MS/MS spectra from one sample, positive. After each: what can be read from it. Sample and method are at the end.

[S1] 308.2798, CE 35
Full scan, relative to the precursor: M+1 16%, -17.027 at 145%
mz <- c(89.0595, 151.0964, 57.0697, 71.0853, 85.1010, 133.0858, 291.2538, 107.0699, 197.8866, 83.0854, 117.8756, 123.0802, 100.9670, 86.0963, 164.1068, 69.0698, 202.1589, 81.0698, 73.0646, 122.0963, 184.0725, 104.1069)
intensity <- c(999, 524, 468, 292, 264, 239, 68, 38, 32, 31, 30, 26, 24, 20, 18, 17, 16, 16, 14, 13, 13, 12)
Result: Likely formula C16H34O4 ([M+NH4]+, ion C16H38NO4+). Likely class: Organooxygen compounds. Observed at 10.1 min.
Structure candidates for C16H34O4 [M+NH4]+, most likely first: 0.49 2-[2-(2-decoxyethoxy)ethoxy]ethanol, CCCCCCCCCCOCCOCCOCCO; 0.14 2-[2-[2-(8-methylnonoxy)ethoxy]ethoxy]ethanol, CC(C)CCCCCCCOCCOCCOCCO; 0.06 2-[2-[2-(3-methylnonoxy)ethoxy]ethoxy]ethanol, CCCCCCC(C)CCOCCOCCOCCO; 0.04 2-[2-[2-(7-methylnonoxy)ethoxy]ethoxy]ethanol, CCC(C)CCCCCCOCCOCCOCCO; 0.27 none of these

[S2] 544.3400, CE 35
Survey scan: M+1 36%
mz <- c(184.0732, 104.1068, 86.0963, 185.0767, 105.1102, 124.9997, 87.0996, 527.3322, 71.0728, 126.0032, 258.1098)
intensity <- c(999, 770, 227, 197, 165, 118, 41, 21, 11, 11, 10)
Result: Fragments are those of a lysophosphatidylcholine. Mass fits LPC 20:4, C28H50NO7P, as [M+H]+. Double-bond position and branching are not determined. Observed at 10.1 min.

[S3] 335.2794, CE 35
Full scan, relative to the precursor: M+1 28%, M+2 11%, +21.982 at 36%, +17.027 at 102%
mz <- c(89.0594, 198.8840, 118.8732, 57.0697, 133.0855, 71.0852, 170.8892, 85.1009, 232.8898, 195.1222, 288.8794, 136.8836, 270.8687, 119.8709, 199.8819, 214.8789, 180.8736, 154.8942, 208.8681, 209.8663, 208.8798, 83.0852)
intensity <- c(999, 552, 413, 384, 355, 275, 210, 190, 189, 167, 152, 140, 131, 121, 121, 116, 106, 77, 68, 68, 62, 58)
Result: Likely formula C18H38O5 ([M+H]+, ion C18H39O5+). Observed at 10.1 min.
Structure candidates for C18H38O5 [M+H]+, most likely first: 0.49 2-[2-[2-(2-decoxyethoxy)ethoxy]ethoxy]ethanol, CCCCCCCCCCOCCOCCOCCOCCO; 0.51 none of these

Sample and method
Organism: Homo sapiens
MS platform: Thermo Orbitrap Fusion Lumos Tribrid
Study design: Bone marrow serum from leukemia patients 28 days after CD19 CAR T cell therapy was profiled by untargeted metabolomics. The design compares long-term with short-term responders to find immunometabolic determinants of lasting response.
Run details: time: day 28 after CAR T infusion; treatment: CD19 CAR T cell therapy; method: reversed-phase positive; material: bone marrow serum; clinical group: leukemia, long-term responder to CD19 CAR T therapy
Study: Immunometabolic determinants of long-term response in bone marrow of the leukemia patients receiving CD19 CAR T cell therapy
